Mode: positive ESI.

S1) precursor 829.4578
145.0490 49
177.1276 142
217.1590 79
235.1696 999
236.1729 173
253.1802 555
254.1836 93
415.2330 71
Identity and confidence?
Composition C42H69O16+; not identified further. Estimated probability 0.95. Retention 223 s.
Peak formulas, by exact mass: 415.2330 = C21H35O8+ | 253.1802 = C15H25O3+ | 235.1696 = C15H23O2+ | 217.1590 = C15H21O+ | 177.1276 = C12H17O+ | 145.0490 = C6H9O4+

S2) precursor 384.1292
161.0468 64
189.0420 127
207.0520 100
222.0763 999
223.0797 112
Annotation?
Ion C17H22NO9+, likely [M+H]+ of C17H21NO9; structure open. Estimated probability 0.99. Retention 224 s.
Peak formulas, by exact mass: 222.0763 = C11H12NO4+ | 207.0520 = C10H9NO4+• | 189.0420 = C10H7NO3+•

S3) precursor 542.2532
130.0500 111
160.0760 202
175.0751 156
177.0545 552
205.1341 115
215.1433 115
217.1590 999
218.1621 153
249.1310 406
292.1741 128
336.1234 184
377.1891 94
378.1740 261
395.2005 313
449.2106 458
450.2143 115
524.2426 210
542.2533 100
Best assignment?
Ion C25H40N3O8S+, likely [M+H]+ of C25H39N3O8S; structure open. Class: Carboxylic acids and derivatives. Estimated probability 0.91. Retention 227 s.
Peak formulas, by exact mass: 542.2533 = precursor | 524.2426 = C25H38N3O7S+ (H2O lost) | 449.2106 = C23H33N2O5S+ (C2H7NO3 lost) | 395.2005 = C20H31N2O4S+ | 378.1740 = C20H28NO4S+ | 377.1891 = C20H29N2O3S+ | 292.1741 = C17H26NOS+ | 249.1310 = C15H21OS+ | 217.1590 = C15H21O+ | 215.1433 = C15H19O+ | 205.1341 = C12H17N2O+ | 177.0545 = C10H9O3+ | 175.0751 = C11H11O2+ | 160.0760 = C10H10NO+ | 130.0500 = C5H8NO3+

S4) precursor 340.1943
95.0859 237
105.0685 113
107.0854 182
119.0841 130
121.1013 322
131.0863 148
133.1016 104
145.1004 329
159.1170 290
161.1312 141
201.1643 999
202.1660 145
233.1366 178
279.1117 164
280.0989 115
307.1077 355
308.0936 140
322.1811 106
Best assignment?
Composition C18H30NO3S+; not identified further. Estimated probability 0.99. Retention 227 s.
Peak formulas, by exact mass: 233.1366 = C15H21S+ | 201.1643 = C15H21+ | 159.1170 = C12H15+ | 145.1004 = C11H13+ | 133.1016 = C10H13+ | 131.0863 = C10H11+ | 121.1013 = C9H13+ | 107.0854 = C8H11+ | 95.0859 = C7H11+

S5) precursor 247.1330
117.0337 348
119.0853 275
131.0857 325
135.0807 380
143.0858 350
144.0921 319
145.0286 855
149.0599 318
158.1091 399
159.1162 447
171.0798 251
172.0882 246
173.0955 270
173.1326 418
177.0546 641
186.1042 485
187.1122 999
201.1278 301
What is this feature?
Composition C15H19O3+; not identified further. Estimated probability 0.99. Retention 229 s.
Peak formulas, by exact mass: 201.1278 = C14H17O+ (CH2O2 lost) | 187.1122 = C13H15O+ (C2H4O2 lost) | 186.1042 = C13H14O+• | 177.0546 = C10H9O3+ (C5H10 lost) | 173.1326 = C13H17+ (C2H2O3 lost) | 173.0955 = C12H13O+ (C3H6O2 lost) | 172.0882 = C12H12O+• | 171.0798 = C12H11O+ (C3H8O2 lost) | 159.1162 = C12H15+ (C3H4O3 lost) | 158.1091 = C12H14+• | 149.0599 = C9H9O2+ (C6H10O lost) | 145.0286 = C9H5O2+ | 143.0858 = C11H11+ | 135.0807 = C9H11O+ | 131.0857 = C10H11+ | 119.0853 = C9H11+ | 117.0337 = C8H5O+

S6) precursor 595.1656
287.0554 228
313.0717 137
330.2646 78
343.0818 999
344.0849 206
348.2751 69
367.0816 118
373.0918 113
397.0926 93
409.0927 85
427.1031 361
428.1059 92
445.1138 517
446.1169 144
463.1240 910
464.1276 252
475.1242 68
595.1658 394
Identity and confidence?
Composition C27H31O15+; not identified further. Class: Flavonoids. Estimated probability 1.00. Retention 232 s.
Peak formulas, by exact mass: 595.1658 = precursor | 475.1242 = C23H23O11+ | 463.1240 = C22H23O11+ | 445.1138 = C22H21O10+ | 427.1031 = C22H19O9+ | 397.0926 = C21H17O8+ | 373.0918 = C19H17O8+ | 367.0816 = C20H15O7+ | 343.0818 = C18H15O7+ | 313.0717 = C17H13O6+ | 287.0554 = C15H11O6+

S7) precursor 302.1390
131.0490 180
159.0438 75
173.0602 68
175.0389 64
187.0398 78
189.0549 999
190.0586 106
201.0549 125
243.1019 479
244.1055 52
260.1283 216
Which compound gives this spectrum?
Composition C17H20NO4+; not identified further. Class: Coumarins and derivatives. Estimated probability 1.00. Retention 236 s.
Peak formulas, by exact mass: 260.1283 = C15H18NO3+ (C2H2O lost) | 243.1019 = C15H15O3+ (C2H5NO lost) | 201.0549 = C12H9O3+ | 189.0549 = C11H9O3+ | 187.0398 = C11H7O3+ | 175.0389 = C10H7O3+ | 173.0602 = C11H9O2+ | 159.0438 = C10H7O2+ | 131.0490 = C9H7O+

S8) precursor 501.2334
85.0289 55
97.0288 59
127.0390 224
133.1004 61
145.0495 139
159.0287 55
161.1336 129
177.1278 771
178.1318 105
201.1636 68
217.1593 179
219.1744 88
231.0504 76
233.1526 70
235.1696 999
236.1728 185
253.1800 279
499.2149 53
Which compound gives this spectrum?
Ion C24H37O11+, likely [M+H]+ of C24H36O11; structure open. Estimated probability 0.93. Retention 237 s.
Peak formulas, by exact mass: 253.1800 = C15H25O3+ | 235.1696 = C15H23O2+ | 233.1526 = C15H21O2+ | 231.0504 = C9H11O7+ | 219.1744 = C15H23O+ | 217.1593 = C15H21O+ | 201.1636 = C15H21+ | 177.1278 = C12H17O+ | 159.0287 = C6H7O5+ | 145.0495 = C6H9O4+ | 133.1004 = C10H13+ | 127.0390 = C6H7O3+ | 97.0288 = C5H5O2+ | 85.0289 = C4H5O2+

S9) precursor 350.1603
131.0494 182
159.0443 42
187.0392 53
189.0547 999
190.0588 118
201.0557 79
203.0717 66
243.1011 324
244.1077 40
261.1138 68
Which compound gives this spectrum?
Composition C18H24NO6+; not identified further. Estimated probability 0.99. Retention 237 s.
Peak formulas, by exact mass: 243.1011 = C15H15O3+ | 189.0547 = C11H9O3+ | 187.0392 = C11H7O3+ | 159.0443 = C10H7O2+ | 131.0494 = C9H7O+

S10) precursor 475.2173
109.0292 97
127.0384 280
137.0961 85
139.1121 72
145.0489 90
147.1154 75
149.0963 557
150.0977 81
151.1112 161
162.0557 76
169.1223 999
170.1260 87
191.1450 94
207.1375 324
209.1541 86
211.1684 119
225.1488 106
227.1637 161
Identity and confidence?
Composition C22H35O11+; not identified further. Estimated probability 0.92. Retention 237 s.
Peak formulas, by exact mass: 227.1637 = C13H23O3+ | 225.1488 = C13H21O3+ | 211.1684 = C13H23O2+ | 209.1541 = C13H21O2+ | 207.1375 = C13H19O2+ | 169.1223 = C10H17O2+ | 151.1112 = C10H15O+ | 149.0963 = C10H13O+ | 145.0489 = C6H9O4+ | 139.1121 = C9H15O+ | 137.0961 = C9H13O+ | 127.0384 = C6H7O3+ | 109.0292 = C6H5O2+

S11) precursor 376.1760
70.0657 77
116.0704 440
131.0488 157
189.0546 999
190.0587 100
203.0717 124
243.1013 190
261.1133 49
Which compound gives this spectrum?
Ion C20H26NO6+, likely [M+H]+ of C20H25NO6; structure open. Class: Coumarins and derivatives. Estimated probability 0.97. Retention 241 s.
Peak formulas, by exact mass: 243.1013 = C15H15O3+ | 189.0546 = C11H9O3+ | 131.0488 = C9H7O+ | 116.0704 = C5H10NO2+ | 70.0657 = C4H8N+

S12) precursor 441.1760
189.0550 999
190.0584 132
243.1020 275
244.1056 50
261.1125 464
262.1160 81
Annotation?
Ion C21H29O10+, likely [M+H]+ of C21H28O10; structure open. Estimated probability 0.99. Retention 243 s.
Candidates for C21H28O10 [M+H]+, with the chance of each: COc1ccc2ccc(=O)oc2c1CC(O)C(C)(C)OC1OC(CO)C(O)C(O)C1O, p=0.33 | none of these, p=0.67
Peak formulas, by exact mass: 261.1125 = C15H17O4+ | 243.1020 = C15H15O3+ | 189.0550 = C11H9O3+

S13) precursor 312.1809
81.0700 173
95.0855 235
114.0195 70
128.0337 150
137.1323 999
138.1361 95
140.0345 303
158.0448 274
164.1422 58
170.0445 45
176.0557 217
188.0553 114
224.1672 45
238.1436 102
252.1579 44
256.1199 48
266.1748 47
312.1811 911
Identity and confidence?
Ion C16H26NO5+, likely [M+H]+ of C16H25NO5; structure open. Estimated probability 0.76. Retention 244 s.
Peak formulas, by exact mass: 312.1811 = precursor | 266.1748 = C15H24NO3+ (CH2O2 lost) | 238.1436 = C13H20NO3+ (C3H6O2 lost) | 188.0553 = C7H10NO5+ | 176.0557 = C6H10NO5+ | 170.0445 = C7H8NO4+ | 158.0448 = C6H8NO4+ | 140.0345 = C6H6NO3+ | 137.1323 = C10H17+ | 128.0337 = C5H6NO3+ | 95.0855 = C7H11+ | 81.0700 = C6H9+

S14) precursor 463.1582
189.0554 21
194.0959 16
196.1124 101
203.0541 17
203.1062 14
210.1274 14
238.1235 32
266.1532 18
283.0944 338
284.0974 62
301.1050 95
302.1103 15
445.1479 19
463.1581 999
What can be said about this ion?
Ion C21H28NaO10+, likely [M+Na]+ of C21H28O10; structure open. Estimated probability 0.91. Retention 245 s.
Candidates for C21H28O10 [M+Na]+, with the chance of each: COc1ccc2ccc(=O)oc2c1CC(O)C(C)(C)OC1OC(CO)C(O)C(O)C1O, p=0.17 | none of these, p=0.83
Peak formulas, by exact mass: 463.1581 = precursor | 445.1479 = C21H26NaO9+ (H2O lost) | 301.1050 = C15H18NaO5+ | 283.0944 = C15H16NaO4+ | 203.1062 = C13H15O2+ | 203.0541 = C8H11O6+ | 189.0554 = C11H9O3+

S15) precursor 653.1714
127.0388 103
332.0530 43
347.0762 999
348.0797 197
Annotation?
Composition C29H33O17+; not identified further. Estimated probability 1.00. Retention 251 s.
Peak formulas, by exact mass: 347.0762 = C17H15O8+ | 127.0388 = C6H7O3+

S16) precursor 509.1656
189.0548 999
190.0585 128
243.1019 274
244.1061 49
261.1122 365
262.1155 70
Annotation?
Composition C24H29O12+; not identified further. Estimated probability 0.98. Retention 253 s.
Peak formulas, by exact mass: 261.1122 = C15H17O4+ | 243.1019 = C15H15O3+ | 189.0548 = C11H9O3+

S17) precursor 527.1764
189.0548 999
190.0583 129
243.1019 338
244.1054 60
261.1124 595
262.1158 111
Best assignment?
Composition C24H31O13+; not identified further. Estimated probability 0.99. Retention 253 s.
Peak formulas, by exact mass: 261.1124 = C15H17O4+ | 243.1019 = C15H15O3+ | 189.0548 = C11H9O3+

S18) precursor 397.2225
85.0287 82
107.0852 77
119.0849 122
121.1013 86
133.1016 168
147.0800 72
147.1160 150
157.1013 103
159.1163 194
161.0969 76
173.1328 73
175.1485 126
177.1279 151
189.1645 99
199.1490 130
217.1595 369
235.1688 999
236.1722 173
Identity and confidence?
Ion C21H33O7+, likely [M+H]+ of C21H32O7; structure open. Estimated probability 0.97. Retention 253 s.
Peak formulas, by exact mass: 235.1688 = C15H23O2+ | 217.1595 = C15H21O+ | 199.1490 = C15H19+ | 189.1645 = C14H21+ | 177.1279 = C12H17O+ | 175.1485 = C13H19+ | 173.1328 = C13H17+ | 161.0969 = C11H13O+ | 159.1163 = C12H15+ | 157.1013 = C12H13+ | 147.1160 = C11H15+ | 147.0800 = C10H11O+ | 133.1016 = C10H13+ | 121.1013 = C9H13+ | 119.0849 = C9H11+ | 107.0852 = C8H11+ | 85.0287 = C4H5O2+

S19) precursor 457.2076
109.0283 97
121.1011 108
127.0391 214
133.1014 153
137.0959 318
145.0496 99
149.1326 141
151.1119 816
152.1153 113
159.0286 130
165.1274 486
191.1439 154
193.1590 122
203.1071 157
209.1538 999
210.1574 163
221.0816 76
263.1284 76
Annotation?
Ion C22H33O10+, likely [M+H]+ of C22H32O10; structure open. Class: Fatty Acyls. Estimated probability 0.95. Retention 254 s.
Candidates for C22H32O10 [M+H]+, with the chance of each: CC1=CC(=O)CC(C)(C)C1C=CC(C)OC1OC(COC(=O)CC(=O)O)C(O)C(O)C1O (in silico), p=0.15 | none of these, p=0.85
Peak formulas, by exact mass: 263.1284 = C15H19O4+ | 221.0816 = C12H13O4+ | 209.1538 = C13H21O2+ | 203.1071 = C13H15O2+ | 193.1590 = C13H21O+ | 191.1439 = C13H19O+ | 165.1274 = C11H17O+ | 159.0286 = C6H7O5+ | 151.1119 = C10H15O+ | 149.1326 = C11H17+ | 145.0496 = C6H9O4+ | 137.0959 = C9H13O+ | 133.1014 = C10H13+ | 127.0391 = C6H7O3+ | 121.1011 = C9H13+ | 109.0283 = C6H5O2+

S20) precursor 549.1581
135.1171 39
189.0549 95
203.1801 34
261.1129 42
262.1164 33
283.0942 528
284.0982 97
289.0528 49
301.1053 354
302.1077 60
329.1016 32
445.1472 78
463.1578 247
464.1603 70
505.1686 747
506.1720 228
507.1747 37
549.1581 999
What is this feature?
Ion C24H30NaO13+, likely [M+Na]+ of C24H30O13; structure open. Estimated probability 0.97. Retention 254 s.
Peak formulas, by exact mass: 549.1581 = precursor | 505.1686 = C23H30NaO11+ (CO2 lost) | 463.1578 = C21H28NaO10+ (C3H2O3 lost) | 445.1472 = C21H26NaO9+ | 329.1016 = C18H17O6+ | 301.1053 = C15H18NaO5+ | 289.0528 = C9H14NaO9+ | 283.0942 = C15H16NaO4+ | 261.1129 = C15H17O4+ | 203.1801 = C15H23+ | 189.0549 = C11H9O3+ | 135.1171 = C10H15+

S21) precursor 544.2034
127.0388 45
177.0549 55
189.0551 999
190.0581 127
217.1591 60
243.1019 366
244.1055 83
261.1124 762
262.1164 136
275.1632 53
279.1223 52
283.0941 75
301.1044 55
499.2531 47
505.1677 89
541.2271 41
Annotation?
Ion C24H34NO13+, likely [M+NH4]+ of C24H30O13; structure open. Estimated probability 0.99. Retention 255 s.
Peak formulas, by exact mass: 279.1223 = C15H19O5+ | 275.1632 = C17H23O3+ | 261.1124 = C15H17O4+ | 243.1019 = C15H15O3+ | 217.1591 = C15H21O+ | 189.0551 = C11H9O3+ | 177.0549 = C10H9O3+ | 127.0388 = C6H7O3+

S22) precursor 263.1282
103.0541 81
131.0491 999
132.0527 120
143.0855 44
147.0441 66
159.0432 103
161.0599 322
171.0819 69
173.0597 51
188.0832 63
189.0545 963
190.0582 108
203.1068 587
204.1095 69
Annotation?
Ion C15H19O4+, likely [M+H]+ of C15H18O4; structure open. Class: Coumarins and derivatives. Estimated probability 0.96. Retention 256 s.
Candidates for C15H18O4 [M+H]+, with the chance of each: Osthol, COc1ccc2ccc(=O)oc2c1CCC(C)(C)O, p=0.10 | COc1ccc2ccc(=O)oc2c1CC(O)C(C)C (in silico), p=0.07 | none of these, p=0.83
Peak formulas, by exact mass: 203.1068 = C13H15O2+ (C2H4O2 lost) | 189.0545 = C11H9O3+ (C4H10O lost) | 173.0597 = C11H9O2+ (C4H10O2 lost) | 161.0599 = C10H9O2+ | 159.0432 = C10H7O2+ | 147.0441 = C9H7O2+ | 143.0855 = C11H11+ | 131.0491 = C9H7O+ | 103.0541 = C8H7+

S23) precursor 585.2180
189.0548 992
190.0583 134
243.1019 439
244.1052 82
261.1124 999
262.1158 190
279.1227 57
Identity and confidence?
Composition C27H37O14+; not identified further. Estimated probability 1.00. Retention 257 s.
Peak formulas, by exact mass: 279.1227 = C15H19O5+ | 261.1124 = C15H17O4+ | 243.1019 = C15H15O3+ | 189.0548 = C11H9O3+

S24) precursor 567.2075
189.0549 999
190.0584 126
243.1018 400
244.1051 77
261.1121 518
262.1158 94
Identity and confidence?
Composition C27H35O13+; not identified further. Estimated probability 0.97. Retention 258 s.
Peak formulas, by exact mass: 261.1121 = C15H17O4+ | 243.1018 = C15H15O3+ | 189.0549 = C11H9O3+

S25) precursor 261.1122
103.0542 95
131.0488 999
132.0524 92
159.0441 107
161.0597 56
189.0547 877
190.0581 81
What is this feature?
Composition C15H17O4+; not identified further. Class: Coumarins and derivatives. Possibly formed in the source. Estimated probability 1.00. Retention 259 s.
Peak formulas, by exact mass: 189.0547 = C11H9O3+ (C4H8O lost) | 161.0597 = C10H9O2+ | 159.0441 = C10H7O2+ | 131.0488 = C9H7O+ | 103.0542 = C8H7+

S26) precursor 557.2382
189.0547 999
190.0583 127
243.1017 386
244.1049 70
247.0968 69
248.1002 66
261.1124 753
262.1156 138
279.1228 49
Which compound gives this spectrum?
Composition C30H37O10+; not identified further. Class: Coumarins and derivatives. Estimated probability 0.99. Retention 259 s.
Peak formulas, by exact mass: 279.1228 = C15H19O5+ | 261.1124 = C15H17O4+ | 247.0968 = C14H15O4+ | 243.1017 = C15H15O3+ | 189.0547 = C11H9O3+

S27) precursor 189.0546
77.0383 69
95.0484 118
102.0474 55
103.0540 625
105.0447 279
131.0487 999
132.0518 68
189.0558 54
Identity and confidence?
Composition C11H9O3+; not identified further. Estimated probability 0.99. Retention 259 s.
Candidates for C11H10O4 [M+H-H2O]+, with the chance of each: 8-(hydroxymethyl)-7-methoxy-2H-chromen-2-one, COc1ccc2ccc(=O)oc2c1CO, p=0.11 | none of these, p=0.89
Peak formulas, by exact mass: 189.0558 = precursor | 131.0487 = C9H7O+ (C2H2O2 lost) | 103.0540 = C8H7+ (C3H2O3 lost) | 77.0383 = C6H5+

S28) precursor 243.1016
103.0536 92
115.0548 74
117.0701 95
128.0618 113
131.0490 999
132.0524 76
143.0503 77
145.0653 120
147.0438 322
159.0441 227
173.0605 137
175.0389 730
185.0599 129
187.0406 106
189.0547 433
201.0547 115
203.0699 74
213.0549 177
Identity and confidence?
Composition C15H15O3+; not identified further. Class: Coumarins and derivatives. Estimated probability 1.00. Possibly an in-source product of S23. Retention 260 s.
Peak formulas, by exact mass: 213.0549 = C13H9O3+ (C2H6 lost) | 203.0699 = C12H11O3+ (C3H4 lost) | 201.0547 = C12H9O3+ (C3H6 lost) | 189.0547 = C11H9O3+ (C4H6 lost) | 185.0599 = C12H9O2+ (C3H6O lost) | 175.0389 = C10H7O3+ (C5H8 lost) | 173.0605 = C11H9O2+ (C4H6O lost) | 159.0441 = C10H7O2+ (C5H8O lost) | 147.0438 = C9H7O2+ (C6H8O lost) | 145.0653 = C10H9O+ (C5H6O2 lost) | 131.0490 = C9H7O+ | 128.0618 = C10H8+• | 117.0701 = C9H9+ | 115.0548 = C9H7+ | 103.0536 = C8H7+

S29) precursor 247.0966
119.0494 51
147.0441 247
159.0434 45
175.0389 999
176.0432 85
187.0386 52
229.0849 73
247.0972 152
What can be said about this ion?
Composition C14H15O4+; not identified further. Class: Coumarins and derivatives. Estimated probability 1.00. Retention 261 s.
Peak formulas, by exact mass: 247.0972 = precursor | 229.0849 = C14H13O3+ (H2O lost) | 187.0386 = C11H7O3+ (C3H8O lost) | 175.0389 = C10H7O3+ (C4H8O lost) | 159.0434 = C10H7O2+ (C4H8O2 lost) | 147.0441 = C9H7O2+ | 119.0494 = C8H7O+

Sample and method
Source given for the study: food metagenome
Mass spectrometer: maXis
This injection: extract: ethanol; method: dilution 1x
Data set: GFOP - Food - Plate16 fruit/veg
Tags: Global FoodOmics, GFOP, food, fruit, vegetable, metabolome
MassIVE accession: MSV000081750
